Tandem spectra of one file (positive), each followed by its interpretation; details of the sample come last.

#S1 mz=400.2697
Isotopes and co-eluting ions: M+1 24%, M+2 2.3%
60.0808	29	C3H10N+
67.0542	8	C5H7+
69.0698	11	C5H9+
81.0699	14	C6H9+
83.0855	6	C6H11+
85.0284	51	C4H5O2+
93.0699	8	C7H9+
95.0854	18	C7H11+
97.0648	7	C6H9O+
105.0700	5	C8H9+
107.0854	7	C8H11+
109.1011	7	C8H13+
119.0854	12	C9H11+
121.1013	8	C9H13+
123.0804	5	C8H11O+
135.1168	21	C10H15+
144.1022	11	C7H14NO2+
145.0491	5	C6H9O4+
151.1481	7	C11H19+
153.1274	16	C10H17O+
161.1325	33	C12H17+
179.1429	16	C12H19O+
197.1539	16	C12H21O2+
203.1428	7	C14H19O+ (C7H19NO5 lost)
221.1535	15	C14H21O2+ (C7H17NO4 lost)
239.1644	5	C14H23O3+ (C7H15NO3 lost)
323.1853	5	C18H27O5+ (C3H11NO lost)
400.2695	100	C21H38NO6+ precursor
What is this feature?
[M+H]+ of CAR 14:2;O2, C21H37NO6 (rule-based lipid annotation). The places of the oxygens and of any double bond are not determined. Elutes at 427 s. CE 35.

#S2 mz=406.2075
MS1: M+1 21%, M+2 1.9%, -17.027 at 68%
79.0544	5	C6H7+
81.0700	7	C6H9+
83.0493	9	C5H7O+
85.0286	6	C4H5O2+
93.0698	9	C7H9+
95.0856	9	C7H11+
97.0648	4
107.0857	4	C8H11+
111.0441	24	C6H7O2+
119.0857	4	C9H11+
121.0648	8	C8H9O+
133.1012	8	C10H13+
135.0805	7	C9H11O+
135.1169	40	C10H15+
139.0755	6	C8H11O2+
141.0182	4	C6H5O4+
149.1324	20	C11H17+
159.0001	3
159.0298	3
159.1167	12	C12H15+
167.1427	15	C11H19O+
177.1275	33	C12H17O+
177.1638	7	C13H21+
195.1380	100	C12H19O2+
196.1419	15
334.8648	3
Identity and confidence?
Ion C18H32NO9+, likely [M+NH4]+ of C18H28O9; structure open. Elutes at 428 s. CE 35.

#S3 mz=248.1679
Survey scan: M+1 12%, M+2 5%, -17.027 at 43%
57.0335	5	C3H5O+ (C9H21NOS lost)
61.0106	25	C2H5S+ (C10H21NO2 lost)
69.0699	19	C5H9+ (C7H17NO2S lost)
71.0490	5	C4H7O+ (C8H19NOS lost)
81.0698	9	C6H9+ (C6H17NO2S lost)
83.0854	6	C6H11+ (C6H15NO2S lost)
93.0698	7	C7H9+ (C5H17NO2S lost)
95.0855	10	C7H11+ (C5H15NO2S lost)
97.0648	14	C6H9O+ (C6H17NOS lost)
107.0854	9	C8H11+ (C4H15NO2S lost)
109.1012	6	C8H13+ (C4H13NO2S lost)
111.0805	6	C7H11O+ (C5H15NOS lost)
111.1169	7	C8H15+ (C4H11NO2S lost)
115.0753	3
135.1168	66	C10H15+ (C2H11NO2S lost)
136.1203	8
143.0886	5	C8H15S+ (C4H11NO2 lost)
153.1274	100	C10H17O+ (C2H9NOS lost)
154.1307	11
171.1380	22	C10H19O2+ (C2H7NS lost)
231.1413	54	C12H23O2S+ (NH3 lost)
232.1445	7
Best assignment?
Composition C12H26NO2S+; not identified further. Elutes at 430 s. CE 35.

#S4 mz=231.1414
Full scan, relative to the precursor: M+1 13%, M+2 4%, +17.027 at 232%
57.0334	13	C3H5O+ (C9H18OS lost)
57.0699	9	C4H9+ (C8H14O2S lost)
61.0106	65	C2H5S+ (C10H18O2 lost)
67.0543	7	C5H7+ (C7H16O2S lost)
69.0699	92	C5H9+ (C7H14O2S lost)
70.0732	4
71.0491	7	C4H7O+ (C8H16OS lost)
71.0856	6	C5H11+ (C7H12O2S lost)
79.0543	8	C6H7+ (C6H16O2S lost)
81.0699	16	C6H9+ (C6H14O2S lost)
83.0492	7	C5H7O+ (C7H16OS lost)
83.0855	21	C6H11+ (C6H12O2S lost)
87.0266	4
93.0699	28	C7H9+ (C5H14O2S lost)
95.0855	21	C7H11+ (C5H12O2S lost)
97.0647	42	C6H9O+ (C6H14OS lost)
101.0598	4
107.0855	35	C8H11+ (C4H12O2S lost)
109.1013	14	C8H13+ (C4H10O2S lost)
111.0805	10	C7H11O+ (C5H12OS lost)
111.1168	20	C8H15+ (C4H8O2S lost)
135.1168	100	C10H15+ (C2H8O2S lost)
136.1203	11
143.0889	9	C8H15S+ (C4H8O2 lost)
153.1275	50	C10H17O+ (C2H6OS lost)
154.1306	5
171.1379	7	C10H19O2+ (C2H4S lost)
231.1388	4	C12H23O2S+ precursor
What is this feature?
Composition C12H23O2S+; not identified further. Elutes at 430 s. CE 35.

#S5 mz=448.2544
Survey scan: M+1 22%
57.0699	13	C4H9+
61.0397	6
85.0648	37	C5H9O+
95.0857	6	C7H11+
111.0442	7	C6H7O2+
119.0856	47	C9H11+
120.0889	7
121.0650	5	C8H9O+
133.1011	6	C10H13+
135.0806	8	C9H11O+
135.1169	9	C10H15+
141.0184	7	C6H5O4+
145.1012	16	C11H13+
159.1170	11	C12H15+
161.1322	5	C12H17+
163.1118	5	C11H15O+
173.1325	6	C13H17+
177.1276	14	C12H17O+
181.0860	100	C10H13O3+
182.0892	16
191.1433	5	C13H19O+
195.1379	33	C12H19O2+
201.1639	21	C15H21+
219.1384	11	C14H19O2+
219.1747	25	C15H23O+
220.1782	5
237.1486	21	C14H21O3+
255.2110	20	C19H27+ (C2H11NO9 lost)
Best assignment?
Ion formula probably C21H38NO9+. Elutes at 430 s. CE 35.

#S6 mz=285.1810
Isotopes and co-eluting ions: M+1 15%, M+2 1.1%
69.0699	13	C5H9+
83.0603	6	C4H7N2+
84.0444	9	C4H6NO+
85.0284	5	C4H5O2+
101.0710	11	C4H9N2O+ (C10H16O3 lost)
111.1167	5	C8H15+ (C6H10N2O4 lost)
129.0658	25	C5H9N2O2+ (C9H16O2 lost)
130.0498	100	C5H8NO3+ (C9H17NO lost)
131.0533	5
139.1117	26	C9H15O+ (C5H10N2O3 lost)
147.0764	56	C5H11N2O3+ (C9H14O lost)
156.1383	11	C9H18NO+ (C5H7NO3 lost)
268.1554	6
285.1812	8	C14H25N2O4+ precursor
Best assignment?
Composition C14H25N2O4+; not identified further. Elutes at 432 s. CE 35.

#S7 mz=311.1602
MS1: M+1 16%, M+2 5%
60.0807	5	C3H10N+
67.0542	4
81.0698	5	C6H9+
85.0284	100	C4H5O2+
123.1168	6	C9H15+ (C6H8N2O5 lost)
151.1118	5	C10H15O+ (C5H8N2O4 lost)
253.1436	13	C14H21O4+ (CH2N2O lost)
What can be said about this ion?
Composition C15H23N2O5+; not identified further. Elutes at 433 s. CE 35.

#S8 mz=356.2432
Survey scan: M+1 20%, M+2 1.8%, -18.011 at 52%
57.0699	3
60.0808	22	C3H10N+
67.0542	14	C5H7+
69.0699	7	C5H9+
79.0542	10	C6H7+
81.0698	5	C6H9+
83.0492	3
85.0284	32	C4H5O2+
85.0648	4	C5H9O+
93.0699	8	C7H9+
97.0648	4	C6H9O+
107.0855	11	C8H11+
135.1168	47	C10H15+
136.1202	5
144.1021	6	C7H14NO2+
145.0497	4	C6H9O4+
149.1327	4
153.1274	100	C10H17O+
154.1308	12
195.1382	4
232.1181	10	C10H18NO5+ (C9H16 lost)
297.1697	3
356.2434	60	C19H34NO5+ precursor
Identity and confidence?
Composition C19H34NO5+; not identified further. Elutes at 435 s. CE 35.

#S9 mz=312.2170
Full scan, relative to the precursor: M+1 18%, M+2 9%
60.0807	8	C3H10N+
69.0698	4
85.0284	100	C4H5O2+
153.1274	10	C10H17O+ (C7H13NO3 lost)
157.0494	5	C7H9O4+ (C10H21N lost)
171.1378	4	C10H19O2+ (C7H11NO2 lost)
255.1591	23	C14H23O4+ (C3H7N lost)
Identity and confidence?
Composition C17H30NO4+; not identified further. Class: Fatty Acyls. Elutes at 436 s. CE 35.

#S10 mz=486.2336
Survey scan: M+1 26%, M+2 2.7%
85.0283	6	C4H5O2+
113.0233	5	C5H5O3+
137.0596	33	C8H9O2+
141.0182	27	C6H5O4+
149.0598	8	C9H9O2+
159.0290	4	C6H7O5+
161.0599	7	C10H9O2+
163.0755	10	C10H11O2+
177.0910	100	C11H13O2+
178.0946	10
189.0912	9	C12H13O2+
191.1068	5	C12H15O2+
233.0803	3
247.1694	21	C16H23O2+
257.1537	38	C17H21O2+
258.1568	9
275.1645	47	C17H23O3+
276.1672	7
277.0712	5
What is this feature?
Ion C23H36NO10+, likely [M+NH4]+ of C23H32O10; structure open. Elutes at 437 s. CE 35.

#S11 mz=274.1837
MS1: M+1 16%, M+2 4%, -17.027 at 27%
55.0543	10	C4H7+
61.0106	20	C2H5S+
67.0542	10	C5H7+
69.0699	70	C5H9+
81.0699	34	C6H9+ (C8H19NO2S lost)
83.0855	16	C6H11+ (C8H17NO2S lost)
85.0107	9	C4H5S+ (C10H23NO2 lost)
95.0855	52	C7H11+ (C7H17NO2S lost)
97.1011	16	C7H13+ (C7H15NO2S lost)
109.1011	9	C8H13+ (C6H15NO2S lost)
111.1169	13	C8H15+ (C6H13NO2S lost)
119.0855	16	C9H11+ (C5H17NO2S lost)
121.1012	9	C9H13+ (C5H15NO2S lost)
123.0805	9	C8H11O+ (C6H17NOS lost)
127.0212	25	C6H7OS+ (C8H21NO lost)
133.1014	12	C10H13+ (C4H15NO2S lost)
135.1169	16	C10H15+ (C4H13NO2S lost)
137.1325	56	C10H17+ (C4H11NO2S lost)
145.0318	39	C6H9O2S+ (C8H19N lost)
151.1480	7	C11H19+ (C3H9NO2S lost)
161.1325	57	C12H17+ (C2H11NO2S lost)
169.1045	100	C10H17S+ (C4H11NO2 lost)
170.1079	10
179.1432	19	C12H19O+ (C2H9NOS lost)
183.1202	16	C11H19S+ (C3H9NO2 lost)
211.1152	35	C12H19OS+ (C2H9NO lost)
229.1256	59	C12H21O2S+ (C2H7N lost)
257.1575	25	C14H25O2S+ (NH3 lost)
What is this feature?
Composition C14H28NO2S+; not identified further. Elutes at 441 s. CE 35.

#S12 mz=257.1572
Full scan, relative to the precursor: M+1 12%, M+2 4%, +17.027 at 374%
55.0542	30	C4H7+
61.0106	30	C2H5S+ (C12H20O2 lost)
67.0542	22	C5H7+ (C9H18O2S lost)
69.0698	100	C5H9+ (C9H16O2S lost)
71.0492	10	C4H7O+ (C10H18OS lost)
81.0698	63	C6H9+ (C8H16O2S lost)
83.0856	20	C6H11+ (C8H14O2S lost)
85.0106	20	C4H5S+ (C10H20O2 lost)
85.0284	13	C4H5O2+ (C10H20S lost)
87.0263	7	C4H7S+ (C10H18O2 lost)
93.0699	12	C7H9+ (C7H16O2S lost)
95.0855	90	C7H11+ (C7H14O2S lost)
96.0889	8
97.1013	8	C7H13+ (C7H12O2S lost)
105.0698	8	C8H9+ (C6H16O2S lost)
109.1011	18	C8H13+ (C6H12O2S lost)
111.1169	8	C8H15+ (C6H10O2S lost)
119.0853	26	C9H11+ (C5H14O2S lost)
123.0803	13	C8H11O+ (C6H14OS lost)
127.0211	25	C6H7OS+ (C8H18O lost)
133.1012	15	C10H13+ (C4H12O2S lost)
135.1167	23	C10H15+ (C4H10O2S lost)
137.1325	43	C10H17+ (C4H8O2S lost)
145.0317	9	C6H9O2S+ (C8H16 lost)
161.1323	42	C12H17+ (C2H8O2S lost)
169.1045	74	C10H17S+ (C4H8O2 lost)
183.1201	9	C11H19S+ (C3H6O2 lost)
198.1572	12
Identity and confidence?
Ion formula probably C14H25O2S+. May be an in-source fragment of S11. Elutes at 441 s. CE 35.

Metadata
Mass spectrometer: Thermo Orbitrap Exploris 480
Run type: pooled QC
Sample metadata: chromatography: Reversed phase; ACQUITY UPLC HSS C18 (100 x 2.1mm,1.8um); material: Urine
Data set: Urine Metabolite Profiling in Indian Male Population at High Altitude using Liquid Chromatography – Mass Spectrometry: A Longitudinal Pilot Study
